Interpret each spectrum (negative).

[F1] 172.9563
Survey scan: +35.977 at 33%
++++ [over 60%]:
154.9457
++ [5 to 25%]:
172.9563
The ion is C7H3Cl2O-. May be an in-source fragment. Estimated probability 0.96. RT = 2.3 min Energy setting: 30.

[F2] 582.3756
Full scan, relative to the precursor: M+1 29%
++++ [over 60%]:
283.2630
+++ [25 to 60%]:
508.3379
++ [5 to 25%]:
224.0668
Lipid LPC 18:0 (C26H54NO7P, [M+CH3COO]-), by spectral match. Branching and the place of the chain on the backbone are not determined. RT = 2.2 min Energy setting: 30.
Assigned peaks: 224.0668 C7H15NO5P- | 283.2630 C18H35O2- | 508.3379 C25H51NO7P-

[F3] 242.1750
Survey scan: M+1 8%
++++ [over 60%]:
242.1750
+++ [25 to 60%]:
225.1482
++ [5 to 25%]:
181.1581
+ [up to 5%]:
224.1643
C13H24NO3-; most likely C13H25NO3 as [M-H]-. No structure assigned. Estimated probability 1.00. RT = 2.9 min Energy setting: 30.
Assigned peaks: 181.1581 C12H21O- | 224.1643 C13H22NO2- | 225.1482 C13H21O3- | 242.1750 precursor
Possible structures for C13H25NO3 [M-H]- (probability): 0.17 13-amino-13-oxotridecanoic acid, NC(=O)CCCCCCCCCCCC(=O)O (in silico) | 0.83 none of these

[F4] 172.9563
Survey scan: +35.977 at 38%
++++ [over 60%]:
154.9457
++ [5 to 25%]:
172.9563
The ion is C7H3Cl2O-. May be an in-source fragment. Estimated probability 0.91. RT = 2.5 min Energy setting: 30.

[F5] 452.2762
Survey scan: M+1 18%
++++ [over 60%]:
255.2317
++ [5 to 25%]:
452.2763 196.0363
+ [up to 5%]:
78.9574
[M-H]- of LPE 16:0, C21H44NO7P (rule-based lipid annotation). RT = 1.4 min Energy setting: 30.
Assigned peaks: 196.0363 C5H11NO5P- | 255.2317 C16H31O2- | 452.2763 precursor

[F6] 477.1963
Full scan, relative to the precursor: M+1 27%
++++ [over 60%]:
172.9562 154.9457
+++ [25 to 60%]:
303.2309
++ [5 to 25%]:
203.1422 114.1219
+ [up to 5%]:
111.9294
Unknown. RT = 1.8 min Energy setting: 30.

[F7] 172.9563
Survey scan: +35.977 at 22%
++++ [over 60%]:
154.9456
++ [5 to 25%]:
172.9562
The ion is C7H3Cl2O-. May be an in-source fragment. Estimated probability 0.92. RT = 1.8 min Energy setting: 30.

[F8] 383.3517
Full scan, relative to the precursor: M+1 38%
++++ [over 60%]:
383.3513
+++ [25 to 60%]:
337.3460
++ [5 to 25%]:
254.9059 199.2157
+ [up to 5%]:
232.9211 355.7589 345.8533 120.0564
The ion is C24H47O3-. Estimated probability 1.00. RT = 3.5 min Energy setting: 30.
Assigned peaks: 337.3460 C23H45O- | 383.3513 precursor

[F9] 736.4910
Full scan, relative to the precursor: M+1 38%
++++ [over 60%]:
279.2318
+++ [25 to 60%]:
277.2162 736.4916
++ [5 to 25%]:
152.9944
C41H71NO8P-; most likely C41H72NO8P as [M-H]-. No structure assigned. Likely class: Glycerophospholipids. Estimated probability 1.00. RT = 3.4 min Energy setting: 30.
Assigned peaks: 152.9944 C3H6O5P- | 277.2162 C18H29O2- | 279.2318 C18H31O2- | 736.4916 precursor

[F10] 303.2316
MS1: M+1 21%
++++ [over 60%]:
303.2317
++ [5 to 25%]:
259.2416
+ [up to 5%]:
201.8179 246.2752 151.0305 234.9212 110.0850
The ion is C20H31O2-. Estimated probability 0.91. RT = 1.9 min Energy setting: 30.
Assigned peaks: 259.2416 C19H31- | 303.2317 precursor

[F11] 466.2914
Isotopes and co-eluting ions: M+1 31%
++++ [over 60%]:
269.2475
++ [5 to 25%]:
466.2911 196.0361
lysophosphatidylethanolamine; LPE 17:0; C22H46NO7P; [M-H]-. Branching and the place of the chain on the backbone are not determined. RT = 1.8 min Energy setting: 30.
Assigned peaks: 196.0361 C5H11NO5P- | 269.2475 C17H33O2- | 466.2911 precursor

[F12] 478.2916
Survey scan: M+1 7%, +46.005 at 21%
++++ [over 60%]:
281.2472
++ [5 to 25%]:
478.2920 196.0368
[M-H]- of LPE 18:1, C23H46NO7P (rule-based lipid annotation). RT = 1.6 min Energy setting: 30.
Assigned peaks: 196.0368 C5H11NO5P- | 281.2472 C18H33O2- | 478.2920 precursor

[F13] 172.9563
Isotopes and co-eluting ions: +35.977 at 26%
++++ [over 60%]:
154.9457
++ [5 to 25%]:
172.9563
The ion is C7H3Cl2O-. May be an in-source fragment. Estimated probability 0.96. RT = 2.3 min Energy setting: 30.

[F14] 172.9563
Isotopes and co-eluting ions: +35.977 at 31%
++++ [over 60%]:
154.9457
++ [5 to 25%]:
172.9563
The ion is C7H3Cl2O-. May be an in-source fragment. Estimated probability 0.96. RT = 2.2 min Energy setting: 30.

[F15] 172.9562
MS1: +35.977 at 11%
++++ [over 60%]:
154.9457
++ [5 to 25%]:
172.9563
The ion is C7H3Cl2O-. May be an in-source fragment. Estimated probability 0.96. RT = 1.4 min Energy setting: 30.

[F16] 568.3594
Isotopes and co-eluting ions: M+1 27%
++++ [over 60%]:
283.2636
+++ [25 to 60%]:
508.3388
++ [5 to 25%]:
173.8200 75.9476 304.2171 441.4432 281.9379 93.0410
Lipid: LPC 18:0 (C26H54NO7P, [M+HCOO]-). RT = 2.2 min Energy setting: 30.
Assigned peaks: 283.2636 C18H35O2- | 508.3388 C25H51NO7P-

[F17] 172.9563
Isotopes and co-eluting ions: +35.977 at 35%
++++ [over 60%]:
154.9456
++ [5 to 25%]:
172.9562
The ion is C7H3Cl2O-. May be an in-source fragment. Estimated probability 0.97. RT = 1.7 min Energy setting: 30.

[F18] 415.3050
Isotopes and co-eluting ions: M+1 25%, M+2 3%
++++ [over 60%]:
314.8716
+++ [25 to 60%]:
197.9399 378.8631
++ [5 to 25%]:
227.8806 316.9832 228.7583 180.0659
No annotation. RT = 2.7 min Energy setting: 30.

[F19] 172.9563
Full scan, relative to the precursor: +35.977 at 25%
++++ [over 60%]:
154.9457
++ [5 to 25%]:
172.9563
The ion is C7H3Cl2O-. May be an in-source fragment. Estimated probability 0.95. RT = 2.6 min Energy setting: 30.

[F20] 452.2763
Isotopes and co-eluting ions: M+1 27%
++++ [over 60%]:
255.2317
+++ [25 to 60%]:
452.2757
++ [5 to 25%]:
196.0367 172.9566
[M-H]- of LPE 16:0, C21H44NO7P (rule-based lipid annotation). RT = 1.5 min Energy setting: 30.
Assigned peaks: 196.0367 C5H11NO5P- | 255.2317 C16H31O2- | 452.2757 precursor

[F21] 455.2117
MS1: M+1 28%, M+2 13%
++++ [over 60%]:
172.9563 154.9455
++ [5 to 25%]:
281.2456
Unknown. RT = 2.6 min Energy setting: 30.

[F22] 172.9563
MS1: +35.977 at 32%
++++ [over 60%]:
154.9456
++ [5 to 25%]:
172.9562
The ion is C7H3Cl2O-. May be an in-source fragment. Estimated probability 0.97. RT = 1.6 min Energy setting: 30.

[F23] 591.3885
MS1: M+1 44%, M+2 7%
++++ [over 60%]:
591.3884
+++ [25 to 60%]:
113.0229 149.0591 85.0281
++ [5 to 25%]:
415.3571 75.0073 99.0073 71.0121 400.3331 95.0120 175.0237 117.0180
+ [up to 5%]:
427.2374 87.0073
C34H55O8-; most likely C34H56O8 as [M-H]-. No structure assigned. Estimated probability 0.97. RT = 2.8 min Energy setting: 30.
Assigned peaks: 75.0073 C2H3O3- | 85.0281 C4H5O2- | 87.0073 C3H3O3- | 99.0073 C4H3O3- | 113.0229 C5H5O3- | 117.0180 C4H5O4- | 149.0591 C9H9O2- | 175.0237 C6H7O6- | 400.3331 C27H44O2-• | 415.3571 C28H47O2- | 591.3884 precursor
Possible structures for C34H56O8 [M-H]- (probability): 0.15 Cc1c(OC2OC(C(=O)O)C(O)C(O)C2O)cc2c(c1C)OC(C)(CCCC(C)CCCC(C)CCCC(C)C)CC2 (in silico) | 0.85 none of these

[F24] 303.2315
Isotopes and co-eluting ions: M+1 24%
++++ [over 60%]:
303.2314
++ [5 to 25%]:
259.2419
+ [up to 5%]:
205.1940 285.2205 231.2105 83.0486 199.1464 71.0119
The ion is C20H31O2-. Estimated probability 1.00. RT = 1.8 min Energy setting: 30.
Assigned peaks: 205.1940 C15H25- | 231.2105 C17H27- | 259.2419 C19H31- | 285.2205 C20H29O- | 303.2314 precursor

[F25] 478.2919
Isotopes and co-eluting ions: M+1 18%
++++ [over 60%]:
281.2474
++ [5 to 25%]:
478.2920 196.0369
Fragments are those of a lysophosphatidylethanolamine. Mass fits LPE 18:1, C23H46NO7P, as [M-H]-. RT = 1.6 min Energy setting: 30.
Assigned peaks: 196.0369 C5H11NO5P- | 281.2474 C18H33O2- | 478.2920 precursor

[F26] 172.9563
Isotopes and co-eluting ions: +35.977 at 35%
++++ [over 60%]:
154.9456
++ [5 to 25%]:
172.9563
The ion is C7H3Cl2O-. May be an in-source fragment. Estimated probability 0.92. RT = 1.9 min Energy setting: 30.

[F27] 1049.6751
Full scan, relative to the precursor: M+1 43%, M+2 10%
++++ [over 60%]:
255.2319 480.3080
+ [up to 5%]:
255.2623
No annotation. RT = 1.4 min Energy setting: 30.

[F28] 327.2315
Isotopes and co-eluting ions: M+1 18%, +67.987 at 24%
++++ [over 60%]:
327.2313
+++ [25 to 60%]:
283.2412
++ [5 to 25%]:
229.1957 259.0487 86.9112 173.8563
C22H31O2-; most likely C22H32O2 as [M-H]-. No structure assigned. Estimated probability 0.91. RT = 1.7 min Energy setting: 30.
Assigned peaks: 229.1957 C17H25- | 283.2412 C21H31- | 327.2313 precursor

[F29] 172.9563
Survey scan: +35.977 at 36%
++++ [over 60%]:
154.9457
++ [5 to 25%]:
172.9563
The ion is C7H3Cl2O-. May be an in-source fragment. Estimated probability 0.95. RT = 2.6 min Energy setting: 30.

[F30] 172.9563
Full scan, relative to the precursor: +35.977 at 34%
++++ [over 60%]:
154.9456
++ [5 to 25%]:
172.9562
The ion is C7H3Cl2O-. May be an in-source fragment. Estimated probability 0.92. RT = 1.8 min Energy setting: 30.

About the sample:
Organism or sample type: Homo sapiens
Acquired on: Thermo Q Exactive Plus Orbitrap
Sample: time: time point 7; material: jejunum lumen supernatant; method: CSH, negative mode; factor: Time point 7
Dataset: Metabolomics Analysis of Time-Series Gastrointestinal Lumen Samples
